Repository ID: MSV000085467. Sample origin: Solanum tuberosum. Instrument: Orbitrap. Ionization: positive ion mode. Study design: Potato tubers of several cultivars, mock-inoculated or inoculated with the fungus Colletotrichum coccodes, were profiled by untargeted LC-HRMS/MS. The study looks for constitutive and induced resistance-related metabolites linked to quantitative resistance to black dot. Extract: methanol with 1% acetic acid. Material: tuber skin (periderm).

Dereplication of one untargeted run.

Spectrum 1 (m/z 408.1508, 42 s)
mz=85.0293; rel=6; ann=C4H5O2+
mz=169.0499; rel=100; ann=C8H9O4+
mz=179.0343; rel=7; ann=C9H7O4+
mz=183.0656; rel=2
mz=211.0605; rel=59; ann=C10H11O5+
mz=229.0712; rel=18; ann=C10H13O6+
Assignment: Ion C16H26NO11+, likely [M+NH4]+ of C16H22O11; structure open.

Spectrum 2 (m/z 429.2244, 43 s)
mz=70.0661; rel=100; ann=C4H8N+
mz=72.0817; rel=20; ann=C4H10N+
mz=137.0600; rel=36; ann=C8H9O2+
mz=150.0917; rel=26; ann=C9H12NO+
mz=248.1282; rel=10; ann=C14H18NO3+
mz=250.1443; rel=22; ann=C14H20NO3+
mz=345.1813; rel=67; ann=C19H25N2O4+ loss of CH8O4
mz=393.2028; rel=7; ann=C20H29N2O6+ loss of 2 H2O
mz=411.2144; rel=22; ann=C20H31N2O7+ loss of H2O
mz=429.2238; rel=52; ann=precursor
Assignment: Ion C20H33N2O8+, likely [M+H]+ of C20H32N2O8; structure open.
Candidates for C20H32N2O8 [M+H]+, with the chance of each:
  COc1cc(CCC(=O)NCCCCNCC(=O)C(O)C(O)C(O)CO)ccc1O (in silico): 22%
  not listed: 78%

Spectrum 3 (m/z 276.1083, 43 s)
mz=84.0817; rel=15; ann=C5H10N+
mz=85.0656; rel=17; ann=C5H9O+
mz=102.0921; rel=31; ann=C5H12NO+
mz=112.0764; rel=11; ann=C6H10NO+
mz=130.0867; rel=7; ann=C6H12NO2+
mz=144.1023; rel=100; ann=C7H14NO2+
mz=148.0973; rel=5; ann=C6H14NO3+
mz=190.1077; rel=18; ann=C8H16NO4+ loss of C3H2O3
mz=258.0977; rel=5; ann=C11H16NO6+ loss of H2O
mz=276.1079; rel=5; ann=precursor
Assignment: Composition C11H18NO7+; not identified further.

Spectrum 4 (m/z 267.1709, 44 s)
mz=72.0817; rel=100; ann=C4H10N+
mz=89.1080; rel=6; ann=C4H13N2+
mz=114.0917; rel=3
mz=137.0600; rel=94; ann=C8H9O2+
mz=179.0707; rel=23; ann=C10H11O3+ loss of C4H12N2
mz=250.1441; rel=79; ann=C14H20NO3+ loss of NH3
mz=267.1707; rel=67; ann=precursor
Assignment: Composition C14H23N2O3+; not identified further. Likely class: Phenols.

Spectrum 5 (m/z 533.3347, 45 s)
mz=72.0817; rel=35; ann=C4H10N+
mz=123.0443; rel=5; ann=C7H7O2+
mz=124.0477; rel=4
mz=137.0600; rel=27; ann=C8H9O2+
mz=179.0708; rel=8; ann=C10H11O3+
mz=222.1128; rel=11; ann=C12H16NO3+
mz=223.1174; rel=11; ann=C9H19O6+
mz=224.1193; rel=9; ann=C14H14N3+
mz=250.1442; rel=48; ann=C14H20NO3+
mz=267.1707; rel=100; ann=C14H23N2O3+
Assignment: Composition C28H45N4O6+; not identified further.

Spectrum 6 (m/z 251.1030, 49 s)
mz=72.0815; rel=20; ann=C4H10N+
mz=89.1080; rel=15
mz=108.0447; rel=14; ann=C6H6NO+
mz=118.0657; rel=12; ann=C8H8N+
mz=144.0656; rel=10; ann=C6H10NO3+
mz=145.0279; rel=9; ann=C9H5O2+
mz=163.0389; rel=100; ann=C9H7O3+ loss of C3H8N2O
mz=177.0548; rel=17; ann=C10H9O3+ loss of C2H6N2O
mz=191.0817; rel=8; ann=C10H11N2O2+ loss of C2H4O2
mz=234.1115; rel=25
Assignment: Tentative composition C12H15N2O4+.

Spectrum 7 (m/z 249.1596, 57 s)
mz=61.0114; rel=16
mz=70.0659; rel=30; ann=C4H8N+
mz=72.0815; rel=100; ann=C4H10N+
mz=115.0547; rel=14; ann=C9H7+
mz=117.0700; rel=9; ann=C9H9+
mz=160.0752; rel=14; ann=C10H10NO+ loss of C4H11NO
mz=214.1221; rel=14; ann=C14H16NO+ loss of H2O + NH3
mz=231.1485; rel=20; ann=C14H19N2O+ loss of H2O
mz=232.1330; rel=13; ann=C14H18NO2+ loss of NH3
mz=249.1593; rel=22; ann=precursor
Assignment: Ion C14H21N2O2+, likely [M+H]+ of C14H20N2O2; structure open.

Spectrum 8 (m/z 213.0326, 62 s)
mz=92.0501; rel=9; ann=C6H6N+
mz=104.0500; rel=7; ann=C7H6N+
mz=109.1020; rel=4
mz=131.0603; rel=28; ann=C8H7N2+ loss of H2O3S
mz=147.0552; rel=14; ann=C8H7N2O+ loss of H2O2S
mz=151.0322; rel=5; ann=C7H7N2S+ loss of CH2O3
mz=213.0328; rel=100; ann=precursor
Assignment: Ion C8H9N2O3S+, likely [M+H]+ of C8H8N2O3S; structure open.
Candidates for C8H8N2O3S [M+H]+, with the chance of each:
  6-methyl-1H-benzimidazole-2-sulfonic acid, Cc1ccc2nc(S(=O)(=O)O)[nH]c2c1: 21%
  4-methyl-1H-benzimidazole-2-sulfonic acid, Cc1cccc2[nH]c(S(=O)(=O)O)nc12: 7%
  not listed: 72%

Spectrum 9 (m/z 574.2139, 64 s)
mz=119.0495; rel=16; ann=C8H7O+
mz=133.0647; rel=23; ann=C9H9O+
mz=137.0597; rel=13; ann=C8H9O2+
mz=147.0445; rel=33; ann=C9H7O2+
mz=161.0597; rel=100; ann=C10H9O2+
mz=162.0674; rel=66; ann=C10H10O2+•
mz=179.0703; rel=19; ann=C10H11O3+
mz=197.0448; rel=25; ann=C9H9O5+
mz=327.0862; rel=20
mz=359.1126; rel=12
Assignment: Ion C25H36NO14+, likely [M+NH4]+ of C25H32O14; structure open.

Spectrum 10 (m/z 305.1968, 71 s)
mz=70.0659; rel=8; ann=C4H8N+
mz=72.0815; rel=23; ann=C4H10N+
mz=98.0605; rel=5; ann=C5H8NO+
mz=115.0545; rel=8; ann=C9H7+
mz=148.0755; rel=4; ann=C9H10NO+
mz=160.0755; rel=7; ann=C10H10NO+
mz=214.1219; rel=7
mz=231.1493; rel=6; ann=C14H19N2O+ loss of C2H6N2O
mz=232.1325; rel=11
mz=305.1968; rel=100; ann=precursor
Assignment: Tentative composition C16H25N4O2+.

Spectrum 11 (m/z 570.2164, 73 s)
mz=119.0493; rel=13; ann=C8H7O+
mz=137.0599; rel=100; ann=C8H9O2+
mz=147.0447; rel=26; ann=C9H7O2+
mz=161.0600; rel=34; ann=C10H9O2+
mz=162.0675; rel=42; ann=C10H10O2+•
mz=201.0548; rel=14; ann=C12H9O3+
mz=219.0643; rel=32; ann=C12H11O4+
mz=323.0908; rel=18
mz=343.1174; rel=16; ann=C19H19O6+
mz=355.1177; rel=23
Assignment: Ion C26H36NO13+, likely [M+NH4]+ of C26H32O13; structure open.
Candidates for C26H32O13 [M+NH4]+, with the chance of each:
  COc1cc(C=CC(=O)O)ccc1OC(CO)C(O)c1ccc(OC2OC(CO)C(O)C(O)C2O)c(OC)c1: 8%
  COc1cc(C(OC2OC(CO)C(O)C(O)C2O)C(CO)Oc2ccc(C=CC(=O)O)cc2OC)ccc1O (in silico): 5%
  not listed: 87%

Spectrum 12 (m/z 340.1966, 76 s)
mz=55.0550; rel=7; ann=C4H7+
mz=69.0344; rel=4; ann=C4H5O+
mz=83.0861; rel=15; ann=C6H11+
mz=85.0290; rel=6; ann=C4H5O2+
mz=97.1016; rel=42; ann=C7H13+
mz=107.0860; rel=7; ann=C8H11+
mz=120.0810; rel=6
mz=125.0962; rel=71; ann=C8H13O+
mz=143.1067; rel=100; ann=C8H15O2+
mz=161.1173; rel=20; ann=C8H17O3+
Assignment: Ion C14H30NO8+, likely [M+NH4]+ of C14H26O8; structure open.

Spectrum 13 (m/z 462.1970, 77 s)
mz=57.0343; rel=5; ann=C3H5O+
mz=69.0343; rel=7; ann=C4H5O+
mz=73.0292; rel=15; ann=C3H5O2+
mz=85.0290; rel=9; ann=C4H5O2+
mz=97.0288; rel=11; ann=C5H5O2+
mz=115.0393; rel=11; ann=C5H7O3+
mz=133.0649; rel=20; ann=C9H9O+
mz=145.0287; rel=8; ann=C9H5O2+
mz=151.0754; rel=100; ann=C9H11O2+
mz=177.0547; rel=28; ann=C10H9O3+
Assignment: Ion C20H32NO11+, likely [M+NH4]+ of C20H28O11; structure open.
Candidates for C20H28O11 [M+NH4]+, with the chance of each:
  CC(=O)c1c(C)cccc1OC1OC(COC2OCC(O)C(O)C2O)C(O)C(O)C1O: 21%
  C=CCc1ccc(O)c(OC2OC(COC3OCC(O)C(O)C3O)C(O)C(O)C2O)c1: 10%
  CCC(=O)c1ccc(OC2OC(COC3OCC(O)C(O)C3O)C(O)C(O)C2O)cc1: 6%
  not listed: 63%

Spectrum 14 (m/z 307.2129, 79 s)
mz=70.0658; rel=7; ann=C4H8N+
mz=72.0815; rel=25; ann=C4H10N+
mz=128.1183; rel=4; ann=C6H14N3+
mz=162.0910; rel=8; ann=C10H12NO+
mz=216.1387; rel=9; ann=C14H18NO+ loss of C2H9N3O
mz=233.1644; rel=6; ann=C14H21N2O+ loss of C2H6N2O
mz=234.1488; rel=20; ann=C14H20NO2+ loss of C2H7N3
mz=258.1609; rel=9; ann=C15H20N3O+ loss of CH7NO
mz=290.1852; rel=5; ann=C16H24N3O2+ loss of NH3
mz=307.2126; rel=100; ann=precursor
Assignment: Ion C16H27N4O2+; neutral C16H26N4O2, RDBE 6; structure open.

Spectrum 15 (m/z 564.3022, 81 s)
mz=73.0292; rel=66; ann=C3H5O2+
mz=85.0291; rel=51; ann=C4H5O2+
mz=97.0290; rel=42; ann=C5H5O2+
mz=115.0395; rel=19; ann=C5H7O3+
mz=133.0496; rel=19; ann=C5H9O4+
mz=145.0493; rel=21; ann=C6H9O4+
mz=189.1639; rel=24; ann=C14H21+
mz=199.1482; rel=43; ann=C15H19+
mz=217.1589; rel=100; ann=C15H21O+
mz=235.1691; rel=83; ann=C15H23O2+
Assignment: Ion C26H46NO12+, likely [M+NH4]+ of C26H42O12; structure open.

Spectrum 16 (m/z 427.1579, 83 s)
mz=90.9772; rel=4
mz=144.0961; rel=4
mz=185.0435; rel=7; ann=C6H10NaO5+
mz=203.0536; rel=12; ann=C6H12NaO6+
mz=265.1051; rel=9; ann=C12H18NaO5+
mz=278.7562; rel=4
mz=335.1673; rel=4
mz=427.1587; rel=100; ann=precursor
Assignment: Ion C18H28NaO10+, likely [M+Na]+ of C18H28O10; structure open.
Candidates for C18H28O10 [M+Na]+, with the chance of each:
  CC(=CC=CCC(C)C(CC(=O)O)OC1OC(CO)C(O)C(O)C1O)C(=O)O: 9%
  COc1cc(C(O)C(C)OC2OC(CO)C(O)C(O)C2O)cc(OC)c1OC: 4%
  not listed: 87%

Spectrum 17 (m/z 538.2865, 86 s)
mz=73.0292; rel=22; ann=C3H5O2+
mz=85.0290; rel=21; ann=C4H5O2+
mz=97.0290; rel=16; ann=C5H5O2+
mz=115.0395; rel=9; ann=C5H7O3+
mz=121.1014; rel=34; ann=C9H13+
mz=133.0495; rel=9; ann=C5H9O4+
mz=137.0596; rel=20; ann=C8H9O2+
mz=191.1427; rel=29; ann=C13H19O+
mz=209.1537; rel=27; ann=C13H21O2+
mz=227.1640; rel=100; ann=C13H23O3+
Assignment: Ion C24H44NO12+, likely [M+NH4]+ of C24H40O12; structure open.

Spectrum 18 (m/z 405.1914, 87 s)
mz=72.9549; rel=6
mz=78.9005; rel=6
mz=107.0494; rel=7; ann=C7H7O+
mz=131.0488; rel=7; ann=C9H7O+
mz=133.0643; rel=10; ann=C9H9O+
mz=163.0754; rel=20; ann=C10H11O2+
mz=167.0703; rel=100; ann=C9H11O3+
mz=193.0862; rel=24; ann=C11H13O3+
mz=218.0131; rel=7
mz=355.7009; rel=6
Assignment: Composition C22H29O7+; not identified further.

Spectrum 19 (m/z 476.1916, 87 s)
mz=93.0706; rel=2
mz=117.0337; rel=3
mz=121.0651; rel=26; ann=C8H9O+
mz=145.0283; rel=28; ann=C9H5O2+
mz=177.0546; rel=100; ann=C10H9O3+
mz=191.0697; rel=2
mz=224.8834; rel=2
mz=314.1384; rel=58; ann=C18H20NO4+
mz=372.2081; rel=4
mz=476.1918; rel=13; ann=precursor
Assignment: Ion C24H30NO9+, likely [M+H]+ of C24H29NO9; structure open.
Candidates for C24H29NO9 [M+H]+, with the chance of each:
  COc1cc(C=CC(=O)NCCc2ccc(O)cc2)ccc1OC1OC(CO)C(O)C(O)C1O: 47%
  N-feruloyl tyramine-4-O-glucoside, COc1cc(C=CC(=O)NCCc2ccc(OC3OC(CO)C(O)C(O)C3O)cc2)ccc1O: 30%
  not listed: 23%

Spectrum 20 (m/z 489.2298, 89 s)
mz=70.0517; rel=2
mz=71.0095; rel=2
mz=333.0783; rel=57; ann=C11H18NaO10+
mz=335.0938; rel=25; ann=C11H20NaO10+
mz=489.2292; rel=100; ann=precursor
Assignment: Ion C21H38NaO11+, likely [M+Na]+ of C21H38O11; structure open. Likely class: Fatty Acyls.
